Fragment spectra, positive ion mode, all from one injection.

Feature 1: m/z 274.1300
strong (>30%): 105.0703 [C8H9+] 123.0446 [C7H7O2+] 165.0552 [C9H9O3+] 239.0920 [C12H15O5+ (H2O + NH3 lost)]
medium (5-30%): 57.0340 [C3H5O+] 67.0546 [C5H7+] 74.0601 75.0443 [C3H7O2+] 91.0545 [C7H7+] 119.0497 [C8H7O+] 133.0655 [C9H9O+] 137.0604 [C8H9O2+] 151.0761 [C9H11O2+] 161.0605 [C10H9O2+] 179.0708 [C10H11O3+ (C2H9NO3 lost)] 197.0816 [C10H13O4+ (C2H7NO2 lost)] 221.0818 [C12H13O4+ (2 H2O + NH3 lost)] 257.0806 257.1058
weak (<5%): 69.0704 78.0694 95.9564 107.0493 109.0654 [C7H9O+] 123.0807 131.0029 189.1001
-> Ion formula C12H20NO6+; adduct and structure open. Estimated probability 1.00. Eluted at 3.6 min.

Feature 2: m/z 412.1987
strong (>30%): 137.0603 [C8H9O2+] 163.0760 [C10H11O2+] 175.0761 [C11H11O2+] 235.0973 [C13H15O4+]
medium (5-30%): 103.0546 [C8H7+] 129.0704 [C10H9+] 131.0497 [C9H7O+] 145.0654 [C10H9O+] 147.0812 [C10H11O+] 151.0759 [C9H11O2+] 157.0656 [C11H9O+] 177.0918 [C11H13O2+] 179.0710 [C10H11O3+] 185.0605 [C12H9O2+] 189.0919 [C12H13O2+] 191.0708 [C11H11O3+] 205.0867 [C12H13O3+] 209.0815 [C11H13O4+] 217.0862 [C13H13O3+] 311.1288 [C19H19O4+] 329.1387 [C19H21O5+ (CH9NO3 lost)] 341.1393 [C20H21O5+ (H9NO3 lost)]
weak (<5%): 91.0546 [C7H7+] 105.0703 [C8H9+] 117.0703 119.0493 122.0367 173.0608 207.1022 [C12H15O3+] 279.1023 291.1027 323.1269
-> C20H30NO8+; most likely C20H26O8 as [M+NH4]+. No structure assigned. Estimated probability 0.96. Eluted at 3.9 min.

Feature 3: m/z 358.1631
strong (>30%): 70.0290 [C3H4NO+] 70.0654 [C4H8N+] 86.0967 [C5H12N+] 294.1457 [C14H20N3O4+ (CH2O2 + H2O lost)]
medium (5-30%): 69.0704 [C5H9+] 83.0611 [C4H7N2+] 84.0449 [C4H6NO+] 84.0811 [C5H10N+] 107.0499 [C7H7O+] 116.0711 [C5H10NO2+] 125.0719 [C6H9N2O+] 132.1025 [C6H14NO2+] 153.0668 [C7H9N2O2+] 167.0718 [C9H11O3+] 169.0617 [C7H9N2O3+] 181.0617 [C8H9N2O3+] 185.0565 [C7H9N2O4+] 199.0720 [C8H11N2O4+] 226.0833 [C9H12N3O4+] 227.0673 [C9H11N2O5+] 298.0400 312.1579 [C14H22N3O5+ (CH2O2 lost)] 317.7183 322.1423 [C15H20N3O5+ (2 H2O lost)]
weak (<5%): 129.0668 [C5H9N2O2+] 212.0303 [C7H6N3O5+]
-> Ion formula C15H24N3O7+; adduct and structure open. Estimated probability 0.99. Eluted at 3.5 min.

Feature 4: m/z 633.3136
strong (>30%): 86.0967 [C5H12N+]
medium (5-30%): 72.0810 [C4H10N+] 84.0448 [C4H6NO+] 102.0554 [C4H8NO2+] 106.0503 [C3H8NO3+] 141.0665 [C6H9N2O2+] 159.0771 [C6H11N2O3+] 185.1658 [C10H21N2O+] 187.0719 [C7H11N2O4+] 201.1243 [C9H17N2O3+] 229.1189 [C10H17N2O4+] 300.1564 [C13H22N3O5+] 334.1611 371.2293 399.2246 528.2675 [C23H38N5O9+]
weak (<5%): 55.0546 56.0500 69.0702 [C5H9+] 70.0654 112.0529 113.0722 124.0395 213.1613 217.0820 [C8H13N2O5+] 235.0931 272.1626 356.1988 374.9510 415.1818 603.7631
-> C26H45N6O12+; most likely C26H44N6O12 as [M+H]+. No structure assigned. Likely class: Carboxylic acids and derivatives. Estimated probability 0.98. Eluted at 3.4 min.
Candidates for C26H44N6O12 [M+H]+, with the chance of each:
- CCC(C)C(NC(=O)C(CCC(=O)O)NC(=O)CN)C(=O)NC(C(=O)NC(CCC(=O)O)C(=O)NC(CO)C(=O)O)C(C)C (in silico) 15%
- not listed 85%

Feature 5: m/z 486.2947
strong (>30%): 70.0654 [C4H8N+] 86.0968 [C5H12N+] 215.1399 [C10H19N2O3+]
medium (5-30%): 72.0811 [C4H10N+] 157.0976 [C7H13N2O2+] 157.1341 [C8H17N2O+] 183.0656 [C9H11O4+] 185.0931 [C8H13N2O3+] 185.1294 [C9H17N2O2+] 284.1615 [C13H22N3O4+] 302.1723 [C13H24N3O5+]
weak (<5%): 60.0448 84.0812 95.0497 166.0739 167.0827 167.1179 169.1335 384.1023 398.1639 468.2822 [C22H38N5O6+ (H2O lost)] 486.2982 [C22H40N5O7+ precursor]
-> C22H40N5O7+; most likely C22H39N5O7 as [M+H]+. No structure assigned. Likely class: Polypeptides. Estimated probability 0.98. Eluted at 3.8 min.
Candidates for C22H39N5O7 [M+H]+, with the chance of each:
- CC(C)CC(NC(=O)C(C)N)C(=O)NC(CO)C(=O)N1CCCC1C(=O)NC(C(=O)O)C(C)C (in silico) 6%
- CC(C)CC(N)C(=O)NC(C)C(=O)NC(CO)C(=O)N1CCCC1C(=O)NC(C(=O)O)C(C)C (in silico) 6%
- not listed 88%

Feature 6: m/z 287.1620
strong (>30%): 85.0400 [C3H5N2O+] 287.1610 [C13H23N2O5+ precursor]
medium (5-30%): 55.0547 [C4H7+] 61.0401 81.0701 [C6H9+] 97.0289 [C5H5O2+] 99.0557 [C4H7N2O+] 121.1017 [C9H13+] 185.1181 [C10H17O3+] 251.1403 [C13H19N2O3+ (2 H2O lost)] 269.1510 [C13H21N2O4+ (H2O lost)]
weak (<5%): 56.0500 67.0545 69.0701 70.0290 [C3H4NO+] 71.0130 [C3H3O2+] 71.0496 79.0544 [C6H7+] 83.0495 93.0702 [C7H9+] 95.0857 97.1017 107.0496 107.0860 [C8H11+] 111.0445 125.0964 135.1171 139.1122 [C9H15O+] 145.1012 163.1122 [C11H15O+] 208.1343 [C12H18NO2+ (CH5NO3 lost)] 209.1170 [C12H17O3+ (CH6N2O2 lost)]
-> Ion formula probably C13H23N2O5+. Estimated probability 0.72. Eluted at 3.9 min.

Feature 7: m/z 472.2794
strong (>30%): 70.0655 [C4H8N+] 86.0968 [C5H12N+] 187.1086 [C8H15N2O3+]
medium (5-30%): 74.0603 [C3H8NO+] 84.0448 [C4H6NO+] 110.0719 [C5H8N3+] 157.1341 [C8H17N2O+] 185.1297 [C9H17N2O2+] 270.1457 [C12H20N3O4+] 288.1568 [C12H22N3O5+] 454.2663 [C21H36N5O6+ (H2O lost)]
weak (<5%): 72.0810 [C4H10N+] 123.0446 129.1028 [C6H13N2O+] 133.8609 139.0871 140.8435 153.1032 [C8H13N2O+] 171.1142 [C8H15N2O2+] 181.0977 [C9H13N2O2+] 182.2310 243.2169 261.3105 286.1763 [C13H24N3O4+] 306.2328 402.1261
-> C21H38N5O7+; most likely C21H37N5O7 as [M+H]+. No structure assigned. Likely class: Polypeptides. Estimated probability 0.98. Eluted at 3.5 min.

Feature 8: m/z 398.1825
strong (>30%): 123.0443 [C7H7O2+] 137.0604 [C8H9O2+] 161.0605 [C10H9O2+] 163.0757 [C10H11O2+] 221.0815 [C12H13O4+]
medium (5-30%): 55.0547 [C4H7+] 70.0654 84.0810 86.0968 91.0552 [C7H7+] 103.0544 [C8H7+] 109.0649 [C7H9O+] 110.0720 119.0494 [C8H7O+] 121.0651 [C8H9O+] 129.0704 [C10H9+] 131.0496 [C9H7O+] 138.8272 147.0438 [C9H7O2+] 149.0605 [C9H9O2+] 154.0305 156.0762 157.0644 [C11H9O+] 165.0549 [C9H9O3+] 175.0760 [C11H11O2+] 177.0553 [C10H9O3+] 177.8990 185.0601 [C12H9O2+] 203.0717 [C12H11O3+] 204.0025 248.2485 255.7352 297.1144 [C18H17O4+] 312.6794 327.1236 [C19H19O5+ (H9NO3 lost)]
weak (<5%): 119.1042
-> C19H28NO8+; most likely C19H24O8 as [M+NH4]+. No structure assigned. Estimated probability 0.98. Eluted at 3.6 min.

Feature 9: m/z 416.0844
strong (>30%): 302.9792 335.0043 349.0202 [C15H9O10+ (CH9NO2 lost)]
medium (5-30%): 70.0654 [C4H8N+] 72.0812 [C4H10N+] 84.0810 [C5H10N+] 86.0967 [C5H12N+] 107.0495 [C7H7O+] 129.1030 133.0295 [C8H5O2+] 136.0761 [C8H10NO+] 161.0244 [C9H5O3+] 163.0399 [C9H7O3+] 175.0038 190.9985 219.0291 [C11H7O5+] 221.0091 221.0463 [C11H9O5+] 249.0039
weak (<5%): 68.0436 70.0291 110.0717 147.0079 163.0036 191.0345
-> The ion is best explained as C16H18NO12+. Eluted at 3.5 min.

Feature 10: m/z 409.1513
strong (>30%): 137.0603 [C8H9O2+] 151.0397 [C8H7O3+] 153.0553 [C8H9O3+]
medium (5-30%): 65.0390 [C5H5+] 71.0130 [C3H3O2+] 79.0545 [C6H7+] 86.0968 91.0546 [C7H7+] 93.0339 [C6H5O+] 95.0495 [C6H7O+] 107.0496 [C7H7O+] 111.0446 [C6H7O2+] 119.0497 [C8H7O+] 121.0653 [C8H9O+] 123.0445 [C7H7O2+] 125.0603 [C7H9O2+] 133.0286 [C8H5O2+] 135.0444 [C8H7O2+] 136.0758 147.0443 [C9H7O2+] 149.0602 [C9H9O2+] 161.0605 [C10H9O2+] 163.0402 [C9H7O3+] 165.0553 [C9H9O3+] 167.0716 [C9H11O3+] 175.0763 [C11H11O2+] 177.0549 [C10H9O3+] 178.0632 [C10H10O3+•] 179.0709 [C10H11O3+] 195.0661 [C10H11O4+] 196.0739 [C10H12O4+•] 203.0710 [C12H11O3+] 221.0810 [C12H13O4+]
weak (<5%): 120.0814 150.0682 343.1187 [C19H19O6+ (CH6O3 lost)]
-> C20H25O9+; most likely C20H24O9 as [M+H]+. No structure assigned. Estimated probability 0.99. Eluted at 3.7 min.
Candidates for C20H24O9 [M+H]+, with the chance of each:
- COc1cc(C(=O)C(CO)Oc2ccc(C(O)C(O)CO)cc2OC)ccc1O (in silico) 14%
- not listed 86%

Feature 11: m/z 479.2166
strong (>30%): 116.0711 [C5H10NO2+] 136.0763 [C8H10NO+]
medium (5-30%): 70.0655 [C4H8N+] 72.0812 [C4H10N+] 86.0966 [C5H12N+] 88.0396 [C3H6NO2+] 91.0546 [C7H7+] 102.0554 [C4H8NO2+] 119.0496 [C8H7O+] 128.0713 [C6H10NO2+] 156.0658 [C7H10NO3+] 173.0928 [C7H13N2O3+] 201.0882 [C8H13N2O4+] 279.1349 [C14H19N2O4+] 319.1299 [C16H19N2O5+] 364.1514 [C17H22N3O6+]
weak (<5%): 82.9282 86.0604 [C4H8NO+] 107.0493 114.0553 241.7930
-> C22H31N4O8+; most likely C22H30N4O8 as [M+H]+. No structure assigned. Estimated probability 0.97. Eluted at 3.5 min.

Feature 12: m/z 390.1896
strong (>30%): 84.0448 [C4H6NO+] 86.0967 [C5H12N+] 102.0554 [C4H8NO2+] 231.0984 [C9H15N2O5+] 259.0933 [C10H15N2O6+]
medium (5-30%): 60.0450 [C2H6NO+] 70.0291 [C3H4NO+] 70.0654 [C4H8N+] 82.0657 [C5H8N+] 84.0811 [C5H10N+] 85.0285 [C4H5O2+] 88.0396 [C3H6NO2+] 113.0238 [C5H5O3+] 128.0712 [C6H10NO2+] 130.0502 [C5H8NO3+] 132.1025 [C6H14NO2+] 136.0401 [C7H6NO2+] 144.0661 [C6H10NO3+] 168.0663 [C8H10NO3+] 172.0610 [C7H10NO4+] 186.0770 [C8H12NO4+] 196.0608 [C9H10NO4+] 197.1295 [C10H17N2O2+] 199.0726 [C8H11N2O4+] 213.0877 [C9H13N2O4+] 241.0833 [C10H13N2O5+] 242.0667 [C10H12NO6+] 243.1343 [C11H19N2O4+] 390.1894 [C16H28N3O8+ precursor]
weak (<5%): 56.0500 [C3H6N+] 72.0812 [C4H10N+] 126.0551 [C6H8NO2+] 130.0867 [C6H12NO2+] 203.1050 204.1069 214.0717 [C9H12NO5+]
-> C16H28N3O8+; most likely C16H27N3O8 as [M+H]+. No structure assigned. Estimated probability 0.95. Eluted at 3.5 min.

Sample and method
Source: Mus musculus
Instrument: Q Exactive
Title: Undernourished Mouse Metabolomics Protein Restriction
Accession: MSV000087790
